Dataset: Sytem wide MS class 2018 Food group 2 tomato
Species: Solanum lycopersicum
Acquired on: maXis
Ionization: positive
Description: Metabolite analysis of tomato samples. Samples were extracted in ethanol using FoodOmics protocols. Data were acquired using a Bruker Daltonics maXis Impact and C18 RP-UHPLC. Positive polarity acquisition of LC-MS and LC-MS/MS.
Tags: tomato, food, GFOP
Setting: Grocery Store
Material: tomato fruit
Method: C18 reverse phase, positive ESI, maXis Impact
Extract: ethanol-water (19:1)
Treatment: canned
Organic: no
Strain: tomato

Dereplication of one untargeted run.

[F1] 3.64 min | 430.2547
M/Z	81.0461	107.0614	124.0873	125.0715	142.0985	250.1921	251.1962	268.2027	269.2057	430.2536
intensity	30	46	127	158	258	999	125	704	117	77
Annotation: C20H36N3O7+; most likely C20H35N3O7 as [M+H]+. No structure assigned. Class: Fatty Acyls.
Candidates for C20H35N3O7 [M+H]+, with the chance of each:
CCCCCCCC(=O)NC(COC1OC(CO)C(O)C(O)C1O)Cc1cnc[nH]1 (in silico): 22%
not listed: 78%
Assigned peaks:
430.2536 C20H36N3O7+ (precursor)
268.2027 C14H26N3O2+
250.1921 C14H24N3O+
142.0985 C6H12N3O+
125.0715 C6H9N2O+
124.0873 C6H10N3+
107.0614 C6H7N2+

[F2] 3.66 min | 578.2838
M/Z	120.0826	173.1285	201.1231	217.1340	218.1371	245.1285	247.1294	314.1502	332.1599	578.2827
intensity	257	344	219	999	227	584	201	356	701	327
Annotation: C27H40N5O9+; most likely C27H39N5O9 as [M+H]+. No structure assigned.
Candidates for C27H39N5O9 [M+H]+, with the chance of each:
CCC(C)C(NC(=O)C(CO)NC(=O)C(Cc1ccccc1)NC(=O)C1CCCN1)C(=O)NC(CC(=O)O)C(=O)O (in silico): 11%
CC(C)CC(NC(=O)C(CO)NC(=O)C(Cc1ccccc1)NC(=O)C1CCCN1)C(=O)NC(CC(=O)O)C(=O)O (in silico): 5%
not listed: 84%
Assigned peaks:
578.2827 C27H40N5O9+ (precursor)
314.1502 C17H20N3O3+
247.1294 C10H19N2O5+
245.1285 C12H15N5O+•
217.1340 C13H17N2O+
173.1285 C8H17N2O2+

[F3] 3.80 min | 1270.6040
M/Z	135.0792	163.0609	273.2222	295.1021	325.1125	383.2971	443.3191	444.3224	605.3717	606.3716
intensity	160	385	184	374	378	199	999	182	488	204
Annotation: Ion formula C58H96NO29+; adduct and structure open. Class: Steroids and steroid derivatives.
Assigned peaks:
443.3191 C28H43O4+
383.2971 C26H39O2+
325.1125 C22H15NO2+•
295.1021 C21H13NO+•
273.2222 C19H29O+
163.0609 C6H11O5+

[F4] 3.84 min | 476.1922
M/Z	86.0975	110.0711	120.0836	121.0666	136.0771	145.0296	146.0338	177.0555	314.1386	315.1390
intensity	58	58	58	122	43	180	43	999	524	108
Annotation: Ion formula C24H30NO9+; adduct and structure open. Class: Organooxygen compounds.
Assigned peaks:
315.1390 C22H19O2+
314.1386 C15H22O7+•
177.0555 C10H9O3+
145.0296 C9H5O2+
136.0771 C8H10NO+
86.0975 C5H12N+

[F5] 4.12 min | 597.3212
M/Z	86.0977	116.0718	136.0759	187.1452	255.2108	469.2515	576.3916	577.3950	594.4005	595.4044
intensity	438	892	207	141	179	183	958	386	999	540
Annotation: Unknown.

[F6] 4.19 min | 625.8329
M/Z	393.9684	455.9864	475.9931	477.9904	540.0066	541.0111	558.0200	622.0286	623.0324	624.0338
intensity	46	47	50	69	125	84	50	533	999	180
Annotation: Unassigned.

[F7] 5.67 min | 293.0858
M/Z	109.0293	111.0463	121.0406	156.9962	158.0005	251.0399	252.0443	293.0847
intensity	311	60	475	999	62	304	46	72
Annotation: C15H16O4S, seen as [M+H]+; assigned to 4-((4-Isopropoxyphenyl)sulfonyl)phenol, CC(C)Oc1ccc(S(=O)(=O)c2ccc(O)cc2)cc1.
Candidates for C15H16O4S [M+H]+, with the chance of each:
4-((4-Isopropoxyphenyl)sulfonyl)phenol, CC(C)Oc1ccc(S(=O)(=O)c2ccc(O)cc2)cc1: 91%
not listed: 9%
Assigned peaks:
293.0847 C15H17O4S+ (precursor)
251.0399 C12H11O4S+ (C3H6 lost)
156.9962 C6H5O3S+ (piece *S(=O)(=O)c1ccc(O)cc1)
109.0293 C6H5O2+

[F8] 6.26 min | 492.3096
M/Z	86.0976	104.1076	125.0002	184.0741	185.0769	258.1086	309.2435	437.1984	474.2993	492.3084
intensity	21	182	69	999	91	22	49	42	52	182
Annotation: Level 3: LPC 16:2 | C24H46NO7P | [M+H]+. The chain is known only by its carbons and double bonds.
Assigned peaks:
492.3084 C24H47NO7P+ (precursor)
474.2993 C24H45NO6P+ (H2O lost)
309.2435 C19H33O3+
184.0741 C5H15NO4P+
125.0002 C2H6O4P+
104.1076 C5H14NO+

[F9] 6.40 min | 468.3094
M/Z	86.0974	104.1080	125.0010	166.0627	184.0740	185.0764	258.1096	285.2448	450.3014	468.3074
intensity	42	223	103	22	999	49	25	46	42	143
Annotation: Level 3: LPC 14:0 | C22H46NO7P | [M+H]+. The spectrum gives chain length, not branching or attachment site.
Assigned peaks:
468.3074 C22H47NO7P+ (precursor)
450.3014 C22H45NO6P+ (H2O lost)
285.2448 C17H33O3+
184.0740 C5H15NO4P+
125.0010 C2H6O4P+
104.1080 C5H14NO+
86.0974 C5H12N+

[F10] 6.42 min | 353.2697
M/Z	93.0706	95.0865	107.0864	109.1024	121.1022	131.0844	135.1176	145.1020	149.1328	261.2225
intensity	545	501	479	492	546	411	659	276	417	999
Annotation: Ion formula C21H37O4+; adduct and structure open. Class: Fatty Acyls.
Assigned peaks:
261.2225 C18H29O+ (C3H8O3 lost)
149.1328 C11H17+
145.1020 C11H13+
135.1176 C10H15+
121.1022 C9H13+
109.1024 C8H13+
107.0864 C8H11+
95.0865 C7H11+
93.0706 C7H9+

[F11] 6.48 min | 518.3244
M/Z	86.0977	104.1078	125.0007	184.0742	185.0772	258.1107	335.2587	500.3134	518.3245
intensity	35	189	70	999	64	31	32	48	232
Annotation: Lipid: LPC 18:3 (C26H48NO7P, [M+H]+). The chain is known only by its carbons and double bonds.
Assigned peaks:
518.3245 C26H49NO7P+ (precursor)
184.0742 C5H15NO4P+
125.0007 C2H6O4P+
104.1078 C5H14NO+

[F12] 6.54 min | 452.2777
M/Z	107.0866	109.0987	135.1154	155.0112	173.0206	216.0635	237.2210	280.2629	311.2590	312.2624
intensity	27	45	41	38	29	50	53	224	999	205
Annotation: Fragments are those of a lysophosphatidylethanolamine. Mass fits LPE 16:1, C21H42NO7P, as [M+H]+. The chain is known only by its carbons and double bonds.
Assigned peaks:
311.2590 C19H35O3+
216.0635 C5H15NO6P+

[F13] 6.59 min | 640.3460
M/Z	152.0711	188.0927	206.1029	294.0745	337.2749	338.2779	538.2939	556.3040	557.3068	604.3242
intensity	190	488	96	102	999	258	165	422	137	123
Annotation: C29H55NO12P+; most likely C29H54NO12P as [M+H]+. No structure assigned.
Candidates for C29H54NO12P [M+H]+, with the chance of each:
CCCCCC=CCC=CCCCCCCCC(=O)OCC(O)COP(=O)(O)OCCNCC1(O)OCC(O)C(O)C1O: 44%
CCCCCC=CCC=CCCCCCCCC(=O)OC(CO)COP(=O)(O)OCCNCC1(O)OCC(O)C(O)C1O: 27%
Hexosyl LPE 18:2, CCCCCC=CCC=CCCCCCCCC(=O)OC(CO)COP(=O)(O)OCCNC1OC(CO)C(O)C(O)C1O: 6%
not listed: 23%
Assigned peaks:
538.2939 C28H45NO7P+
337.2749 C21H37O3+
294.0745 C10H17NO7P+
206.1029 C8H16NO5+
188.0927 C8H14NO4+
152.0711 C8H10NO2+

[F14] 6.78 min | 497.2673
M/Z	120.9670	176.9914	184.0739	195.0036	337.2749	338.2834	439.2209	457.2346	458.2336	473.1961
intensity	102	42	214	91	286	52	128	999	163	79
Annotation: Unknown.

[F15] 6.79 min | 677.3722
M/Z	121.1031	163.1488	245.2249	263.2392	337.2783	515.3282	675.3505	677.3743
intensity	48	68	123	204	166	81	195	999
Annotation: Not annotated.

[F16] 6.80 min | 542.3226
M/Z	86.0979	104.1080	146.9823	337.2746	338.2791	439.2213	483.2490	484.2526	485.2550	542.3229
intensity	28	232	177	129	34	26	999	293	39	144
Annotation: C26H50NNaO7P+; most likely C26H50NO7P as [M+Na]+. No structure assigned.
Assigned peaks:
542.3229 C26H50NNaO7P+ (precursor)
483.2490 C23H41NaO7P+ (C3H9N lost)
146.9823 C2H5NaO4P+
104.1080 C5H14NO+

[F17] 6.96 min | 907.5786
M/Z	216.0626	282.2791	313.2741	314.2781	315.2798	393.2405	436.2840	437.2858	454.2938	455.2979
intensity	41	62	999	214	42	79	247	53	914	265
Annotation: Ion formula C42H89N2O14P2+; adduct and structure open. Class: Glycerophospholipids.
Assigned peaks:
436.2840 C21H43NO6P+
313.2741 C19H37O3+

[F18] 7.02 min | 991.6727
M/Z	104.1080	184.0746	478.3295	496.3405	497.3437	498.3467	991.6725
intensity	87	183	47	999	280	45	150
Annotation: Ion formula C48H101N2O14P2+; adduct and structure open. Class: Glycerophospholipids.
Assigned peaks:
991.6725 C48H101N2O14P2+ (precursor)
478.3295 C24H49NO6P+
184.0746 C5H15NO4P+
104.1080 C5H14NO+

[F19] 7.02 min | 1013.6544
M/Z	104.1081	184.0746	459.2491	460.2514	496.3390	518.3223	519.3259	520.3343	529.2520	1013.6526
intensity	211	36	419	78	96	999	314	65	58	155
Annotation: Ion formula C48H100N2NaO14P2+; adduct and structure open.
Assigned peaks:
104.1081 C5H14NO+

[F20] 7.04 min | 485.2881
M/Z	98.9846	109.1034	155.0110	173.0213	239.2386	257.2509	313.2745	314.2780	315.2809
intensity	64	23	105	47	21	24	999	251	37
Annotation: C22H45O9P, seen as [M+H]+: LPG 16:0. Compound class: lysophosphatidylglycerol.
Assigned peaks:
313.2745 C19H37O3+
239.2386 C16H31O+
173.0213 C3H10O6P+
155.0110 C3H8O5P+

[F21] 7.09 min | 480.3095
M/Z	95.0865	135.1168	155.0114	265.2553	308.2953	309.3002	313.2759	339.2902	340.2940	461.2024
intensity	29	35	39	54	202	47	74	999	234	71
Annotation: [M+H]+ of LPE 18:1, C23H46NO7P (rule-based lipid annotation). The chain is known only by its carbons and double bonds.
Assigned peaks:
339.2902 C21H39O3+
313.2759 C19H37O3+
308.2953 C20H38NO+
265.2553 C18H33O+

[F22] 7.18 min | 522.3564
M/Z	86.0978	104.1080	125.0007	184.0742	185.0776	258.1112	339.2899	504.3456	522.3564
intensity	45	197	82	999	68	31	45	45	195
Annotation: Level 3: LPC 18:1 | C26H52NO7P | [M+H]+.
Assigned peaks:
522.3564 C26H53NO7P+ (precursor)
504.3456 C26H51NO6P+ (H2O lost)
339.2899 C21H39O3+
184.0742 C5H15NO4P+
125.0007 C2H6O4P+
104.1080 C5H14NO+
86.0978 C5H12N+

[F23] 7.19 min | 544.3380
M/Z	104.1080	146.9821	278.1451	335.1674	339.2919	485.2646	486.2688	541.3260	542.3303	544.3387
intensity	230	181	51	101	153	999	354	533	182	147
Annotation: C26H52NNaO7P+; most likely C26H52NO7P as [M+Na]+. No structure assigned. Class: Glycerophospholipids.
Assigned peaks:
544.3387 C26H52NNaO7P+ (precursor)
485.2646 C23H43NaO7P+ (C3H9N lost)
339.2919 C21H39O3+
146.9821 C2H5NaO4P+
104.1080 C5H14NO+

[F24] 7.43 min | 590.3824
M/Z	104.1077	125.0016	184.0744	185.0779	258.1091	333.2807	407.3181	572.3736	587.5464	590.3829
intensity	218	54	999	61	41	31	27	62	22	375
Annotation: C30H57NO8P+; most likely C30H56NO8P as [M+H]+. No structure assigned. Class: Glycerophospholipids.
Candidates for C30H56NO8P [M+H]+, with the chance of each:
CCCCCc1oc(CCCCCCCCCCC(=O)OCC(O)COP(=O)([O-])OCC[N+](C)(C)C)c(C)c1C (in silico): 13%
CCCCCc1oc(CCCCCCCCCCC(=O)OC(CO)COP(=O)([O-])OCC[N+](C)(C)C)c(C)c1C (in silico): 7%
not listed: 80%
Assigned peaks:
590.3829 C30H57NO8P+ (precursor)
572.3736 C30H55NO7P+ (H2O lost)
184.0744 C5H15NO4P+
104.1077 C5H14NO+

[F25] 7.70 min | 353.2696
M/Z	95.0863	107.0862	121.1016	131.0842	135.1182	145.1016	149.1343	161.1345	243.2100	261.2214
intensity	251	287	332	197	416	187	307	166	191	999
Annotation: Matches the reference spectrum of MG 18:3: C21H36O4, ion [M+H]+.
Assigned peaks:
149.1343 C11H17+
145.1016 C11H13+
135.1182 C10H15+
121.1016 C9H13+
107.0862 C8H11+
95.0863 C7H11+

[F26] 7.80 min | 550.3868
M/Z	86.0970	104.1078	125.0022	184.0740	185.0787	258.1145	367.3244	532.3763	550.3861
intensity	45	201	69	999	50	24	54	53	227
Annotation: Level 3: LPC 20:1 | C28H56NO7P | [M+H]+.
Assigned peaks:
550.3861 C28H57NO7P+ (precursor)
367.3244 C23H43O3+
184.0740 C5H15NO4P+
104.1078 C5H14NO+
86.0970 C5H12N+

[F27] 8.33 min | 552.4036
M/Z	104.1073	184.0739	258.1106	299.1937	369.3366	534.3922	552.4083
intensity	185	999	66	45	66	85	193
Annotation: lysophosphatidylcholine; LPC 20:0; C28H58NO7P; [M+H]+.
Assigned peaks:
552.4083 C28H59NO7P+ (precursor)
534.3922 C28H57NO6P+ (H2O lost)
369.3366 C23H45O3+
258.1106 C8H21NO6P+
184.0739 C5H15NO4P+
104.1073 C5H14NO+

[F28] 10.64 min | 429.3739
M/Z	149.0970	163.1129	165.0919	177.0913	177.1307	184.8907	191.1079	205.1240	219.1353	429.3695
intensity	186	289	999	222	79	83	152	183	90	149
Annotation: Ion formula C29H49O2+; adduct and structure open. Class: Prenol lipids.
Candidates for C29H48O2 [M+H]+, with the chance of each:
Cc1c(C)c2c(c(C)c1O)CCC(C)(C=CCC(C)CCCC(C)CCCC(C)C)O2: 26%
not listed: 74%
Assigned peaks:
205.1240 C13H17O2+
191.1079 C12H15O2+
177.0913 C11H13O2+
165.0919 C10H13O2+
163.1129 C11H15O+
149.0970 C10H13O+
